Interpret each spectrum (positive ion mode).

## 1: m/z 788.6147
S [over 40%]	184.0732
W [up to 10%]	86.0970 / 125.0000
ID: Lipid PC 36:1 (C44H86NO8P, [M+H]+); chains and positions are not fixed. RT = 3.1 min Energy setting: 30.
Annotated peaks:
- 86.0970: C5H12N+
- 184.0732: C5H15NO4P+

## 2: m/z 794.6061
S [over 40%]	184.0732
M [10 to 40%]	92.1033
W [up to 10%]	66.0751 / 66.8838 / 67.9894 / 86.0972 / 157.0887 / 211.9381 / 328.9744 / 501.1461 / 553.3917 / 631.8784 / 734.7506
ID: ether phosphatidylcholine; PC O-38:5; C46H84NO7P; [M+H]+. RT = 3.2 min Energy setting: 30.
Annotated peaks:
- 86.0972: C5H12N+
- 184.0732: C5H15NO4P+

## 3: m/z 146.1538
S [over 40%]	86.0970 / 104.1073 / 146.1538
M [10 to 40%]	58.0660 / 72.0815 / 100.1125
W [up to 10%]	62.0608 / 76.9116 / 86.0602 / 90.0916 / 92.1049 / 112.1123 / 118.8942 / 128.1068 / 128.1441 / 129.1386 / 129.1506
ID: C8H20NO+; most likely C8H19NO as [M+H]+. No structure assigned. RT = 2.6 min Energy setting: 30.
Annotated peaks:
- 58.0660: C3H8N+
- 62.0608: C2H8NO+
- 72.0815: C4H10N+
- 86.0970: C5H12N+
- 100.1125: C6H14N+
- 104.1073: C5H14NO+
- 112.1123: C7H14N+
- 128.1441: C8H18N+
- 146.1538: precursor
Ranked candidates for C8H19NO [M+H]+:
- N-ethyl-N-propylpropan-1-amine oxide, CCC[N+]([O-])(CC)CCC: 31%
- CCCC[N+](C)([O-])CCC (in silico): 6%
- something else: 63%

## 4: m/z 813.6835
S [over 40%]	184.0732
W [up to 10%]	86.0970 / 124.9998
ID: Level 3: SM 42:2;O2 | C47H93N2O6P | [M+H]+. RT = 3.2 min Energy setting: 30.
Annotated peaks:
- 86.0970: C5H12N+
- 184.0732: C5H15NO4P+

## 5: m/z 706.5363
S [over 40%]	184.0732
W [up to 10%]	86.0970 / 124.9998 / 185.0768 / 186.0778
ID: PC 30:0, C38H76NO8P, [M+H]+; phosphatidylcholine by its class-specific fragments. Only the total of carbons and double bonds is known. RT = 2.9 min Energy setting: 30.
Annotated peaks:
- 86.0970: C5H12N+
- 184.0732: C5H15NO4P+

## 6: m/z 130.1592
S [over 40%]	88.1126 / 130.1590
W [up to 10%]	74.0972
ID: Composition C8H20N+; not identified further. RT = 3.5 min Energy setting: 30.
Annotated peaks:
- 74.0972: C4H12N+
- 88.1126: C5H14N+
- 130.1590: precursor

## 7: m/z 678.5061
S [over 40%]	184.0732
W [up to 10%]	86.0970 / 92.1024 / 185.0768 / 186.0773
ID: PC 28:0, C36H72NO8P, [M+H]+; phosphatidylcholine by its class-specific fragments. RT = 2.7 min Energy setting: 30.
Annotated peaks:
- 86.0970: C5H12N+
- 184.0732: C5H15NO4P+

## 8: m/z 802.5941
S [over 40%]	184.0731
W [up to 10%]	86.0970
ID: Lipid PC 36:2;O (C44H84NO9P, [M+H]+); chains and positions are not fixed. RT = 2.6 min Energy setting: 30.
Annotated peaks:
- 86.0970: C5H12N+
- 184.0731: C5H15NO4P+

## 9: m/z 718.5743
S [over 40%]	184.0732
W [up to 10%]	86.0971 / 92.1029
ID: Level 3: PC O-32:1 | C40H80NO7P | [M+H]+. RT = 3.0 min Energy setting: 30.
Annotated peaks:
- 86.0971: C5H12N+
- 184.0732: C5H15NO4P+

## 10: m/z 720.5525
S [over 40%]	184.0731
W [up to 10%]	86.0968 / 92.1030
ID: Lipid: PC 31:0 (C39H78NO8P, [M+H]+). RT = 2.9 min Energy setting: 30.
Annotated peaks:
- 86.0968: C5H12N+
- 184.0731: C5H15NO4P+

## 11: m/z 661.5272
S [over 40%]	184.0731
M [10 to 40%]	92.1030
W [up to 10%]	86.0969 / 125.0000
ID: Lipid: SM 31:1;O2 (C36H73N2O6P, [M+H]+). RT = 2.6 min Energy setting: 30.
Annotated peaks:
- 86.0969: C5H12N+
- 125.0000: C2H6O4P+
- 184.0731: C5H15NO4P+

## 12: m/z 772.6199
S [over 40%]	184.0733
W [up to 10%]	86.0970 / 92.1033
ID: Lipid: PC O-36:2 (C44H86NO7P, [M+H]+). Only the total of carbons and double bonds is known. RT = 3.2 min Energy setting: 30.
Annotated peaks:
- 86.0970: C5H12N+
- 184.0733: C5H15NO4P+

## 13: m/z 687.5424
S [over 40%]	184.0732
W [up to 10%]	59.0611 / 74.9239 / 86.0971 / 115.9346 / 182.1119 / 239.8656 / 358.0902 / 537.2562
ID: [M+H]+ of SM 33:2;O2, C38H75N2O6P (rule-based lipid annotation). RT = 2.7 min Energy setting: 30.
Annotated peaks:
- 59.0611: C2H7N2+
- 86.0971: C5H12N+
- 184.0732: C5H15NO4P+

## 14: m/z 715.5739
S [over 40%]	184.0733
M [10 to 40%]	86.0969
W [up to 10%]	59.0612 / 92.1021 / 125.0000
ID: Level 3: SM 35:2;O2 | C40H79N2O6P | [M+H]+. RT = 2.8 min Energy setting: 30.
Annotated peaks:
- 59.0612: C2H7N2+
- 86.0969: C5H12N+
- 184.0733: C5H15NO4P+

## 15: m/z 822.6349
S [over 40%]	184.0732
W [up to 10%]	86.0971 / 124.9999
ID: Level 3: PC O-40:5 | C48H88NO7P | [M+H]+. Sum composition; the individual chains are not resolved. RT = 3.1 min Energy setting: 30.
Annotated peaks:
- 86.0971: C5H12N+
- 184.0732: C5H15NO4P+

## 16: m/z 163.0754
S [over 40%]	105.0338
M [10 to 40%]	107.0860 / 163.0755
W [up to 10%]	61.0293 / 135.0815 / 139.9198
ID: Composition C10H11O2+; not identified further. RT = 3.3 min Energy setting: 30.
Annotated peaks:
- 61.0293: C2H5O2+
- 105.0338: C7H5O+
- 107.0860: C8H11+
- 135.0815: C9H11O+
- 163.0755: precursor
Ranked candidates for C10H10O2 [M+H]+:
- 3-methyl-2,4-benzodioxepine, CC1OC=c2ccccc2=CO1: 30%
- Allyl benzoate, C=CCOC(=O)c1ccccc1: 13%
- 3-ethyl-3H-1-benzofuran-2-one, CCC1C(=O)Oc2ccccc21: 10%
- something else: 47%

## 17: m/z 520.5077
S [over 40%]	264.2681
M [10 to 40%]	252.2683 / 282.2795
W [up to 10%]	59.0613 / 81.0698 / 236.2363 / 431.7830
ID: Fragments are those of a ceramide. Mass fits Cer 18:1;O2/16:0, C34H67NO3, as [M+H-H2O]+. RT = 3.1 min Energy setting: 30.
Annotated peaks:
- 252.2683: C17H34N+
- 282.2795: C18H36NO+

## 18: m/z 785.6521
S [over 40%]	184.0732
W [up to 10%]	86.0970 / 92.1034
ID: [M+H]+ of SM 40:2;O2, C45H89N2O6P (rule-based lipid annotation). RT = 3.1 min Energy setting: 30.
Annotated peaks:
- 86.0970: C5H12N+
- 184.0732: C5H15NO4P+

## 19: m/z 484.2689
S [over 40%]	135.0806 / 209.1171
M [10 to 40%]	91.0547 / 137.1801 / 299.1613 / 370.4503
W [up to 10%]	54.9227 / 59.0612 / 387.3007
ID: C28H38NO6+; most likely C28H34O6 as [M+NH4]+. No structure assigned. RT = 2.5 min Energy setting: 30.
Annotated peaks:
- 91.0547: C7H7+
- 135.0806: C9H11O+
- 209.1171: C12H17O3+
Ranked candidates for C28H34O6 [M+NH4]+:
- CC(C)(c1ccc(OCC(O)CO)cc1)c1ccc(OCC(O)COCc2ccccc2)cc1 (in silico): 22%
- something else: 78%

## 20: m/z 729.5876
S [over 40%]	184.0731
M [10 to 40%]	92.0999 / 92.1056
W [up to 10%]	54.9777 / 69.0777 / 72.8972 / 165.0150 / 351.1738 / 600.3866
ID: SM 36:2;O2, C41H81N2O6P, [M+H]+; sphingomyelin by its class-specific fragments. RT = 3.0 min Energy setting: 30.
Annotated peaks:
- 184.0731: C5H15NO4P+
- 351.1738: C19H28O4P+

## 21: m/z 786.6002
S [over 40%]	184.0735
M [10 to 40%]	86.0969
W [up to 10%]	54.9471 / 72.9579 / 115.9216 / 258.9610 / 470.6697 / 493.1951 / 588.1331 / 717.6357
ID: phosphatidylcholine; PC 36:2; C44H84NO8P; [M+H]+. RT = 3.2 min Energy setting: 30.
Annotated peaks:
- 86.0969: C5H12N+
- 184.0735: C5H15NO4P+

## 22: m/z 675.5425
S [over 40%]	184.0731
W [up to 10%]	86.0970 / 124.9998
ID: SM 32:1;O2, C37H75N2O6P, [M+H]+; sphingomyelin by its class-specific fragments. Sum composition; the individual chains are not resolved. RT = 2.7 min Energy setting: 30.
Annotated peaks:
- 86.0970: C5H12N+
- 184.0731: C5H15NO4P+

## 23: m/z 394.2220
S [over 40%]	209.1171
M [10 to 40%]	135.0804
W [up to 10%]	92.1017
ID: Bisphenol A bis(2,3-dihydroxypropyl) ether, CC(C)(c1ccc(OCC(O)CO)cc1)c1ccc(OCC(O)CO)cc1; C21H28O6, [M+NH4]+. No standard was run. RT = 2.5 min Energy setting: 30.
Annotated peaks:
- 135.0804: C9H11O+
- 209.1171: C12H17O3+ (*C(C)(C)c1ccc(OCC(O)CO)cc1)
Ranked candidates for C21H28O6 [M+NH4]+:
- Bisphenol A bis(2,3-dihydroxypropyl) ether, CC(C)(c1ccc(OCC(O)CO)cc1)c1ccc(OCC(O)CO)cc1: 93%
- something else: 7%

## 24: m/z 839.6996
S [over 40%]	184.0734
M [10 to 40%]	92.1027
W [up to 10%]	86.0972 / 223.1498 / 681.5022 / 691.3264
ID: sphingomyelin; SM 44:3;O2; C49H95N2O6P; [M+H]+. RT = 3.2 min Energy setting: 30.
Annotated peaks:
- 86.0972: C5H12N+
- 184.0734: C5H15NO4P+

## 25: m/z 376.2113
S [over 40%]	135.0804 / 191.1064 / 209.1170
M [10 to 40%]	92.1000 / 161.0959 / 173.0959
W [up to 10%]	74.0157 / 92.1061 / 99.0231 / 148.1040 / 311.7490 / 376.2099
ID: Putatively Bisphenol A (2,3-dihydroxypropyl) glycidyl ether (C21H26O5, [M+NH4]+): C1(COc2ccc(C(C)(C)c3ccc(OCC(O)CO)cc3)cc2)CO1 Regioisomers cannot be ruled out by MS2. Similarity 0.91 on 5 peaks. RT = 2.5 min Energy setting: 30.
Annotated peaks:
- 135.0804: C9H11O+
- 161.0959: C11H13O+
- 173.0959: C12H13O+
- 191.1064: C12H15O2+ (*C(C)(C)c1ccc(OCC2CO2)cc1)
- 209.1170: C12H17O3+ (*C(C)(C)c1ccc(OCC(O)CO)cc1)
- 376.2099: precursor

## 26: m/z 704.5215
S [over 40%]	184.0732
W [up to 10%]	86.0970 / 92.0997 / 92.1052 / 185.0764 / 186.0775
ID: [M+H]+ of PC 30:1, C38H74NO8P (rule-based lipid annotation). RT = 2.7 min Energy setting: 30.
Annotated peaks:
- 86.0970: C5H12N+
- 184.0732: C5H15NO4P+

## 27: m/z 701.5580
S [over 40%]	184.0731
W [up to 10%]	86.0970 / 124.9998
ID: Lipid: SM 34:2;O2 (C39H77N2O6P, [M+H]+). RT = 2.7 min Energy setting: 30.
Annotated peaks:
- 86.0970: C5H12N+
- 184.0731: C5H15NO4P+

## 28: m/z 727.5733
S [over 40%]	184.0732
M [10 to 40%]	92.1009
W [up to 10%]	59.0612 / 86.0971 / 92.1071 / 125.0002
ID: SM 36:3;O2, C41H79N2O6P, [M+H]+; sphingomyelin by its class-specific fragments. Sum composition; the individual chains are not resolved. RT = 2.8 min Energy setting: 30.
Annotated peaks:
- 59.0612: C2H7N2+
- 86.0971: C5H12N+
- 184.0732: C5H15NO4P+

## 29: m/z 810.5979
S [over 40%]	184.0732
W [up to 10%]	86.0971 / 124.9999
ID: [M+H]+ of PC 38:4, C46H84NO8P (rule-based lipid annotation). Sum composition; the individual chains are not resolved. RT = 3.1 min Energy setting: 30.
Annotated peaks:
- 86.0971: C5H12N+
- 184.0732: C5H15NO4P+

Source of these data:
Sample origin: Homo sapiens
Instrument: Thermo Q Exactive Orbitrap
Study design: Human CD34+ derived erythroid cells were CRISPR edited to delete GLUT1 (SLC2A1) or given a non-targeting guide, then differentiated into reticulocytes. Metabolomics and lipidomics were run to find metabolic changes from GLUT1 absence.
Sample metadata: extract: MeOH:MeCN:H2O (5:3:2); material: cultured CD34+-derived reticulocytes; method: lipidomics, positive mode
Data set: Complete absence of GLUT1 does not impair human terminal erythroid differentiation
